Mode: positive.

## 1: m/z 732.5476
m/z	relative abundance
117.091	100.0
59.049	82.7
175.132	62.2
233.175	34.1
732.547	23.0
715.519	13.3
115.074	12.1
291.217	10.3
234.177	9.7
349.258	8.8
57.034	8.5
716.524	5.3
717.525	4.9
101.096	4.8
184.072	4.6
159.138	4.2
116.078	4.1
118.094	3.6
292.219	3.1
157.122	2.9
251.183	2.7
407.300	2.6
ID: PPG (12), CC(O)COC(C)COC(C)COC(C)COC(C)COC(C)COC(C)COC(C)COC(C)COC(C)COC(C)COC(C)CO; C36H74O13, [M+NH4]+. No standard was run. Class: Organooxygen compounds. Estimated probability 0.90. Elutes at 1.6 min.
Chance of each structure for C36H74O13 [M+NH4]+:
  PPG (12), CC(O)COC(C)COC(C)COC(C)COC(C)COC(C)COC(C)COC(C)COC(C)COC(C)COC(C)COC(C)CO 90%
  something else 10%
Fragment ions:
  57.034: C3H5O+
  59.049: C3H7O+
  101.096: C6H13O+
  117.091: C6H13O2+
  159.138: C9H19O2+
  175.132: C9H19O3+
  233.175: C12H25O4+
  291.217: C15H31O5+
  349.258: C18H37O6+
  715.519: C36H75O13+ (NH3 lost)
  732.547: C36H78NO13+ (precursor)

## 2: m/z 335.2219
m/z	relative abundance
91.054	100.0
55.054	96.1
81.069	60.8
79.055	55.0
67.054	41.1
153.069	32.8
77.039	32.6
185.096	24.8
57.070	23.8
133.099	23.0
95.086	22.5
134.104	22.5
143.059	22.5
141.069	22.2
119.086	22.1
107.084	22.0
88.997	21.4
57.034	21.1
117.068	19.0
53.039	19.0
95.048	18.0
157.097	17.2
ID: The ion is C20H31O4+. Estimated probability 1.00. Elutes at 1.7 min.
Fragment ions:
  53.039: C4H5+
  55.054: C4H7+
  57.034: C3H5O+
  57.070: C4H9+
  67.054: C5H7+
  77.039: C6H5+
  79.055: C6H7+
  81.069: C6H9+
  91.054: C7H7+
  95.086: C7H11+
  119.086: C9H11+
  141.069: C11H9+ (C9H22O4 lost)

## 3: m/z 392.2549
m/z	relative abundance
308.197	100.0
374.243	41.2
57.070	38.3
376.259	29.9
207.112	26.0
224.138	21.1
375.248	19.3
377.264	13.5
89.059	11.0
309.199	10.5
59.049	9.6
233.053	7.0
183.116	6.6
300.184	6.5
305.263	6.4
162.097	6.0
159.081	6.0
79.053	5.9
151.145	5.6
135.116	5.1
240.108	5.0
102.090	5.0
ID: C21H34N3O4+; most likely C21H33N3O4 as [M+H]+. No structure assigned. Estimated probability 0.79. Elutes at 2.1 min.
Fragment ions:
  57.070: C4H9+
  59.049: C3H7O+
  79.053: C6H7+
  159.081: C11H11O+
  183.116: C14H15+
  207.112: C11H15N2O2+ (C10H19NO2 lost)
  224.138: C11H18N3O2+ (C10H16O2 lost)
  308.197: C16H26N3O3+ (C5H8O lost)
  374.243: C21H32N3O3+ (H2O lost)

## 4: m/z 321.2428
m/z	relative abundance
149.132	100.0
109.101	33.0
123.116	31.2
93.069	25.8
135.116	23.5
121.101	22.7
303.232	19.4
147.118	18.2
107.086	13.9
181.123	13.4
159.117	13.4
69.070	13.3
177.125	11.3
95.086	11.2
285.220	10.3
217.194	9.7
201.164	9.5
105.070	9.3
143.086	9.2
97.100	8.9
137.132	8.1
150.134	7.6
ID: C20H33O3+; most likely C20H32O3 as [M+H]+. No structure assigned. Class: Prenol lipids. Estimated probability 0.80. Elutes at 2.6 min.
Fragment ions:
  69.070: C5H9+
  93.069: C7H9+
  95.086: C7H11+
  97.100: C7H13+
  105.070: C8H9+
  107.086: C8H11+
  109.101: C8H13+
  121.101: C9H13+
  123.116: C9H15+ (C11H18O3 lost)
  135.116: C10H15+ (C10H18O3 lost)
  137.132: C10H17+ (C10H16O3 lost)
  143.086: C11H11+ (C9H22O3 lost)
  147.118: C11H15+ (C9H18O3 lost)
  149.132: C11H17+ (C9H16O3 lost)
  159.117: C12H15+ (C8H18O3 lost)
  201.164: C15H21+ (C5H12O3 lost)
  217.194: C16H25+ (C4H8O3 lost)
  285.220: C20H29O+ (2 H2O lost)
  303.232: C20H31O2+ (H2O lost)

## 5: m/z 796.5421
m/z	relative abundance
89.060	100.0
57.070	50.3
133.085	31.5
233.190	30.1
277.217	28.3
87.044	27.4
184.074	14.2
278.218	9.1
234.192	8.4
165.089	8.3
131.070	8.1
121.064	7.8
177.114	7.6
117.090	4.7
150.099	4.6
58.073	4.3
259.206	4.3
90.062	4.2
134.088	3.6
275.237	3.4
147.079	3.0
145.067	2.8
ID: C40H78NO14+; most likely C40H74O14 as [M+NH4]+. No structure assigned. Class: Benzene and substituted derivatives. Estimated probability 0.94. Elutes at 2.9 min.
Chance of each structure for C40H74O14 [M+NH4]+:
  Triton X-100.13, CC(C)(C)CC(C)(C)c1ccc(OCCOCCOCCOCCOCCOCCOCCOCCOCCOCCOCCOCCOCCO)cc1 48%
  CCCCCCCCc1ccc(OCCOCCOCCOCCOCCOCCOCCOCCOCCOCCOCCOCCOCCO)cc1 15%
  something else 37%
Fragment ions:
  57.070: C4H9+
  87.044: C4H7O2+
  89.060: C4H9O2+
  117.090: C6H13O2+
  121.064: C8H9O+
  131.070: C6H11O3+
  133.085: C6H13O3+
  184.074: C9H12O4+•
  233.190: C16H25O+
  259.206: C18H27O+
  277.217: C18H29O2+

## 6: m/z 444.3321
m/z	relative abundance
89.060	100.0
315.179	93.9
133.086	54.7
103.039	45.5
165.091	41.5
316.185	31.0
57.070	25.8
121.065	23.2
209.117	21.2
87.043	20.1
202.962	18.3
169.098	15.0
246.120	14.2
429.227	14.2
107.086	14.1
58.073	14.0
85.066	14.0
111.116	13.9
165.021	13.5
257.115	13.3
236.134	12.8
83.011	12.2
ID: The ion is C24H46NO6+. Estimated probability 0.99. Elutes at 3.3 min.
Fragment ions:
  57.070: C4H9+
  87.043: C4H7O2+
  103.039: C4H7O3+
  107.086: C8H11+
  121.065: C8H9O+
  165.091: C10H13O2+
  209.117: C12H17O3+
  315.179: C16H27O6+ (C8H19N lost)

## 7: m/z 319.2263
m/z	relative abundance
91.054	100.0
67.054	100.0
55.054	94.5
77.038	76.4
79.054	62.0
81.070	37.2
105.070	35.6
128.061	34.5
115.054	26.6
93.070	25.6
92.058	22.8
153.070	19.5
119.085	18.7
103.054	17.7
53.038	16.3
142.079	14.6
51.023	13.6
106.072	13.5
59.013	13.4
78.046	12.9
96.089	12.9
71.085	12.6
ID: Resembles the [M+H]+ spectrum of Dihydrotestosterone (CC12CCC3C(CCC4CC(=O)CCC43C)C1CCC2O, m/z 291.2319); the precursor differs by +CO. Formula C20H30O3, [M+H]+. The scaffold is a hypothesis. Elutes at 3.8 min.
Fragment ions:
  51.023: C4H3+
  53.038: C4H5+
  55.054: C4H7+
  67.054: C5H7+
  77.038: C6H5+
  78.046: C6H6+•
  79.054: C6H7+
  81.070: C6H9+
  91.054: C7H7+
  93.070: C7H9+
  103.054: C8H7+
  105.070: C8H9+
  115.054: C9H7+
  119.085: C9H11+
  128.061: C10H8+•

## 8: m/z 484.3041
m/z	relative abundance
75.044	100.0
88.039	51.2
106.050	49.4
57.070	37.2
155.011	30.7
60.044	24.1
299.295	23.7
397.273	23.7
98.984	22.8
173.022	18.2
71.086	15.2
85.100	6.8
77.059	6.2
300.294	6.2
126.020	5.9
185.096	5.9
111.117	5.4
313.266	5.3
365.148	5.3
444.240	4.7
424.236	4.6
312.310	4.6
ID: Lipid LPS O-16:0 (C22H46NO8P, [M+H]+); chains and positions are not fixed. Estimated probability 0.95. Elutes at 3.9 min.
Fragment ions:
  57.070: C4H9+
  60.044: C2H6NO+
  71.086: C5H11+
  75.044: C3H7O2+
  88.039: C3H6NO2+
  98.984: H4O4P+
  106.050: C3H8NO3+
  111.117: C8H15+
  155.011: C3H8O5P+
  185.096: C13H13O+
  299.295: C19H39O2+ (C3H8NO6P lost)
  397.273: C19H42O6P+ (C3H5NO2 lost)

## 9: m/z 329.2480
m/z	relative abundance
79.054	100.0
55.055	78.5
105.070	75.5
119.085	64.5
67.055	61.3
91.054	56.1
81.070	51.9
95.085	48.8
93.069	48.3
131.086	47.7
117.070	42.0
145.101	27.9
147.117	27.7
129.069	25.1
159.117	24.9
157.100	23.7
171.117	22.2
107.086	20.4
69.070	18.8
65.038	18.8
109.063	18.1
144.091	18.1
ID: The ion is C22H33O2+. Estimated probability 1.00. Elutes at 4.1 min.
Fragment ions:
  55.055: C4H7+
  65.038: C5H5+
  67.055: C5H7+
  69.070: C5H9+
  79.054: C6H7+
  81.070: C6H9+
  91.054: C7H7+
  93.069: C7H9+
  95.085: C7H11+
  105.070: C8H9+
  107.086: C8H11+
  117.070: C9H9+
  119.085: C9H11+
  129.069: C10H9+
  131.086: C10H11+ (C12H22O2 lost)
  145.101: C11H13+ (C11H20O2 lost)
  147.117: C11H15+ (C11H18O2 lost)
  157.100: C12H13+ (C10H20O2 lost)
  159.117: C12H15+ (C10H18O2 lost)
  171.117: C13H15+ (C9H18O2 lost)

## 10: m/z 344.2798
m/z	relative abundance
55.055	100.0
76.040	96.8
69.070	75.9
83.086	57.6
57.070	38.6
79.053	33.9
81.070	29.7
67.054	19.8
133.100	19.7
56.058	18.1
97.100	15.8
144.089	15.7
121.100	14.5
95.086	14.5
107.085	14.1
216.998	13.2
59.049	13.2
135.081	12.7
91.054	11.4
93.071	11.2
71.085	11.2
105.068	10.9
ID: The ion is C19H38NO4+. Class: Carboxylic acids and derivatives. Estimated probability 1.00. Elutes at 4.2 min.
Fragment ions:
  55.055: C4H7+
  57.070: C4H9+
  59.049: C3H7O+
  67.054: C5H7+
  69.070: C5H9+
  71.085: C5H11+
  76.040: C2H6NO2+
  79.053: C6H7+
  81.070: C6H9+
  83.086: C6H11+
  91.054: C7H7+
  95.086: C7H11+
  107.085: C8H11+
  121.100: C9H13+
  135.081: C9H11O+

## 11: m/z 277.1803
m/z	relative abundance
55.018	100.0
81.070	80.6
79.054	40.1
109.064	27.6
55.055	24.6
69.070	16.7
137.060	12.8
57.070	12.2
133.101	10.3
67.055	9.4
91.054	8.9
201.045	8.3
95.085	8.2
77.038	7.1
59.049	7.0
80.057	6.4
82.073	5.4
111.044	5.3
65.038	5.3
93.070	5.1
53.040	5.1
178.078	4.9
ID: The ion is C17H25O3+. Estimated probability 0.95. Elutes at 4.4 min.
Fragment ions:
  55.018: C3H3O+
  55.055: C4H7+
  57.070: C4H9+
  59.049: C3H7O+
  65.038: C5H5+
  67.055: C5H7+
  69.070: C5H9+
  77.038: C6H5+
  79.054: C6H7+ (C11H18O3 lost)
  81.070: C6H9+ (C11H16O3 lost)
  91.054: C7H7+ (C10H18O3 lost)
  93.070: C7H9+ (C10H16O3 lost)
  95.085: C7H11+ (C10H14O3 lost)
  109.064: C7H9O+ (C10H16O2 lost)
  111.044: C6H7O2+ (C11H18O lost)
  133.101: C10H13+ (C7H12O3 lost)
  137.060: C8H9O2+ (C9H16O lost)

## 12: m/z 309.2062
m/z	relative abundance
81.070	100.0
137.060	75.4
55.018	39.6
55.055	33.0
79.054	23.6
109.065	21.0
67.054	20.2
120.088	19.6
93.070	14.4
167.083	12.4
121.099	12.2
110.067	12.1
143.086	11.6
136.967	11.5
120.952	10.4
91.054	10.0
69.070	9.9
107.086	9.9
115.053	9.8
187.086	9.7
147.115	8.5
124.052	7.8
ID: The ion is C18H29O4+. Estimated probability 0.94. Elutes at 4.4 min.
Fragment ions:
  55.018: C3H3O+
  55.055: C4H7+
  67.054: C5H7+
  69.070: C5H9+
  79.054: C6H7+
  81.070: C6H9+
  91.054: C7H7+
  93.070: C7H9+
  107.086: C8H11+
  109.065: C7H9O+
  137.060: C8H9O2+ (C10H20O2 lost)
  143.086: C11H11+ (C7H18O4 lost)

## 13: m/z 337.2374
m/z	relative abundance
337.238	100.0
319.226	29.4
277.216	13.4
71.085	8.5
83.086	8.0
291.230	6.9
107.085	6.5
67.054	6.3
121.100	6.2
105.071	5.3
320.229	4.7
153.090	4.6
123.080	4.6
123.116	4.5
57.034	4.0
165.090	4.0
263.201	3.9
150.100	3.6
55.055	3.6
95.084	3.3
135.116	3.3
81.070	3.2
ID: The ion is C20H33O4+. Estimated probability 0.99. Elutes at 4.4 min.
Fragment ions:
  55.055: C4H7+
  57.034: C3H5O+
  67.054: C5H7+
  71.085: C5H11+
  81.070: C6H9+
  83.086: C6H11+
  107.085: C8H11+
  123.080: C8H11O+
  123.116: C9H15+
  153.090: C9H13O2+ (C11H20O2 lost)
  263.201: C17H27O2+ (C3H6O2 lost)
  277.216: C18H29O2+ (C2H4O2 lost)
  319.226: C20H31O3+ (H2O lost)
  337.238: C20H33O4+ (precursor)

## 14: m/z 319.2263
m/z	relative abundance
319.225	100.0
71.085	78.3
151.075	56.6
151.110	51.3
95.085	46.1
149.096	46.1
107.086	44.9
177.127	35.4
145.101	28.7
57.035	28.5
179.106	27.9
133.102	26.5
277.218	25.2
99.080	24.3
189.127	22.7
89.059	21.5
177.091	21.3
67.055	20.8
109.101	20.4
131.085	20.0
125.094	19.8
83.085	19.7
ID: The ion is C20H31O3+. Estimated probability 0.97. Elutes at 4.4 min.
Fragment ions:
  67.055: C5H7+
  71.085: C5H11+
  83.085: C6H11+
  95.085: C7H11+
  99.080: C6H11O+
  107.086: C8H11+
  109.101: C8H13+
  131.085: C10H11+ (C10H20O3 lost)
  133.102: C10H13+ (C10H18O3 lost)
  145.101: C11H13+ (C9H18O3 lost)
  149.096: C10H13O+ (C10H18O2 lost)
  151.075: C9H11O2+ (C11H20O lost)
  177.091: C11H13O2+ (C9H18O lost)
  177.127: C12H17O+ (C8H14O2 lost)
  179.106: C11H15O2+ (C9H16O lost)
  189.127: C13H17O+ (C7H14O2 lost)
  319.225: C20H31O3+ (precursor)

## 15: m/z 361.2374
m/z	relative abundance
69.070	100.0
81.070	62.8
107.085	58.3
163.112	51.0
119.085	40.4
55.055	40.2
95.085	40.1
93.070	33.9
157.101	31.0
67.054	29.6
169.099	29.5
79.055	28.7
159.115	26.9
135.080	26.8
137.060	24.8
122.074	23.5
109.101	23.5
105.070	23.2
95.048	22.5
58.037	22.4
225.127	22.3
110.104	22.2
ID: The ion is C22H33O4+. Estimated probability 1.00. Elutes at 4.5 min.
Fragment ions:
  55.055: C4H7+
  67.054: C5H7+
  69.070: C5H9+
  79.055: C6H7+
  81.070: C6H9+
  93.070: C7H9+
  95.085: C7H11+
  105.070: C8H9+
  107.085: C8H11+
  109.101: C8H13+
  119.085: C9H11+
  135.080: C9H11O+
  137.060: C8H9O2+
  157.101: C12H13+
  163.112: C11H15O+ (C11H18O3 lost)

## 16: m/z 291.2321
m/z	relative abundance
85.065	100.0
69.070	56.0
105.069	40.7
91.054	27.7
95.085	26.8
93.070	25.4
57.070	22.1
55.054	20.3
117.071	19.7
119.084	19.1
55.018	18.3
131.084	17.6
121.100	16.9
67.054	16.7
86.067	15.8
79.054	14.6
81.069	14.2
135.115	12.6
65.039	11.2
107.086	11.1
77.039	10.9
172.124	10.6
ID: The ion is C19H31O2+. Estimated probability 1.00. Elutes at 4.6 min.
Chance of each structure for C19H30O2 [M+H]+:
  4-Androstenediol, CC12CCC(O)C=C1CCC1C2CCC2(C)C(O)CCC12 12%
  Dihydrotestosterone, CC12CCC3C(CCC4CC(=O)CCC43C)C1CCC2O 4%
  something else 84%
Fragment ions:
  55.018: C3H3O+
  55.054: C4H7+
  57.070: C4H9+
  65.039: C5H5+
  67.054: C5H7+
  69.070: C5H9+
  77.039: C6H5+
  79.054: C6H7+
  81.069: C6H9+
  85.065: C5H9O+
  91.054: C7H7+
  93.070: C7H9+ (C12H22O2 lost)
  95.085: C7H11+ (C12H20O2 lost)
  105.069: C8H9+ (C11H22O2 lost)
  107.086: C8H11+ (C11H20O2 lost)
  117.071: C9H9+ (C10H22O2 lost)
  172.124: C13H16+•

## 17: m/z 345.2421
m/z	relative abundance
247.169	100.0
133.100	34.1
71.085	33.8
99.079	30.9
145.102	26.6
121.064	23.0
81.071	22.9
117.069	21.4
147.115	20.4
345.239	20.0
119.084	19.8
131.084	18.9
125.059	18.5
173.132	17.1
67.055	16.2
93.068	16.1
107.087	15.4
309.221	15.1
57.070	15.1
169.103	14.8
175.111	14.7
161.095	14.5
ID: The ion is C22H33O3+. Estimated probability 0.99. Elutes at 4.6 min.
Chance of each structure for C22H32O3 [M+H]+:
  Metenolone acetate, CC(=O)OC1CCC2C3CCC4CC(=O)C=C(C)C4(C)C3CCC12C 46%
  CC(C=O)C1CCC2C3CCC4=CC(=O)CC(O)C4(C)C3CCC12C 5%
  C=C(CO)C1CCC2C3CCC4=CC(=O)CC(O)C4(C)C3CCC12C 5%
  something else 44%
Fragment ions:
  57.070: C4H9+
  67.055: C5H7+
  71.085: C5H11+
  121.064: C8H9O+
  125.059: C7H9O2+
  131.084: C10H11+
  145.102: C11H13+
  173.132: C13H17+ (C9H16O3 lost)
  175.111: C12H15O+ (C10H18O2 lost)
  247.169: C16H23O2+ (C6H10O lost)
  309.221: C22H29O+ (2 H2O lost)
  345.239: C22H33O3+ (precursor)

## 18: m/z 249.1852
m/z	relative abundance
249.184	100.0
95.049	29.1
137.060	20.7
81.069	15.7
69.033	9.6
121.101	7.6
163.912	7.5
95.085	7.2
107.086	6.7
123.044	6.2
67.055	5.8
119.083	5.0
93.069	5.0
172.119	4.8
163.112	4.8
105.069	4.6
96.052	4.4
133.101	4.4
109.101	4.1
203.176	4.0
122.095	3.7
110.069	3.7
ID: C16H25O2+; most likely C16H24O2 as [M+H]+. No structure assigned. Estimated probability 0.92. Elutes at 4.8 min.
Fragment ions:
  67.055: C5H7+ (C11H18O2 lost)
  69.033: C4H5O+ (C12H20O lost)
  81.069: C6H9+ (C10H16O2 lost)
  95.049: C6H7O+ (C10H18O lost)
  95.085: C7H11+ (C9H14O2 lost)
  105.069: C8H9+ (C8H16O2 lost)
  107.086: C8H11+ (C8H14O2 lost)
  109.101: C8H13+ (C8H12O2 lost)
  121.101: C9H13+ (C7H12O2 lost)
  123.044: C7H7O2+ (C9H18 lost)
  133.101: C10H13+ (C6H12O2 lost)
  137.060: C8H9O2+ (C8H16 lost)
  163.112: C11H15O+ (C5H10O lost)
  249.184: C16H25O2+ (precursor)

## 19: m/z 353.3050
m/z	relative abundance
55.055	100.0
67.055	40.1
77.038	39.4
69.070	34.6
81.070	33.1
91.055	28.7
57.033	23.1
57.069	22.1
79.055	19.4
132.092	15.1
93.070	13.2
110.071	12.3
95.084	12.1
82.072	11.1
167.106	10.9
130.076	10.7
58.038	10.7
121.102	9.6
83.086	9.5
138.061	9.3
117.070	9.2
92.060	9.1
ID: The ion is C22H41O3+. Estimated probability 0.92. Elutes at 4.8 min.
Fragment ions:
  55.055: C4H7+
  57.033: C3H5O+
  57.069: C4H9+
  67.055: C5H7+
  69.070: C5H9+
  77.038: C6H5+
  79.055: C6H7+
  81.070: C6H9+
  83.086: C6H11+
  93.070: C7H9+
  117.070: C9H9+
  167.106: C10H15O2+ (C12H26O lost)

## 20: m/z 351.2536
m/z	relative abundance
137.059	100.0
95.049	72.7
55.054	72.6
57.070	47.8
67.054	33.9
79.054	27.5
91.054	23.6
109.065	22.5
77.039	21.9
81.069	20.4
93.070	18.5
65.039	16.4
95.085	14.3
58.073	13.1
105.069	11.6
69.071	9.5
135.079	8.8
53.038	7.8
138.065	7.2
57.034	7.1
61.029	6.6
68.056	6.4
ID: C21H35O4+; most likely C21H34O4 as [M+H]+. No structure assigned. Estimated probability 0.95. Elutes at 4.9 min.
Chance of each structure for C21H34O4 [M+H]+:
  10-Gingerol, CCCCCCCCCC(O)CC(=O)CCc1ccc(O)c(OC)c1 45%
  something else 55%
Fragment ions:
  53.038: C4H5+
  55.054: C4H7+
  57.034: C3H5O+
  57.070: C4H9+
  61.029: C2H5O2+
  65.039: C5H5+
  67.054: C5H7+
  69.071: C5H9+
  77.039: C6H5+
  79.054: C6H7+
  81.069: C6H9+
  91.054: C7H7+
  93.070: C7H9+
  95.049: C6H7O+
  95.085: C7H11+
  109.065: C7H9O+
  137.059: C8H9O2+

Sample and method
Species: Tunicata
Acquired on: 6545 Q-TOF LC/MS
Preparation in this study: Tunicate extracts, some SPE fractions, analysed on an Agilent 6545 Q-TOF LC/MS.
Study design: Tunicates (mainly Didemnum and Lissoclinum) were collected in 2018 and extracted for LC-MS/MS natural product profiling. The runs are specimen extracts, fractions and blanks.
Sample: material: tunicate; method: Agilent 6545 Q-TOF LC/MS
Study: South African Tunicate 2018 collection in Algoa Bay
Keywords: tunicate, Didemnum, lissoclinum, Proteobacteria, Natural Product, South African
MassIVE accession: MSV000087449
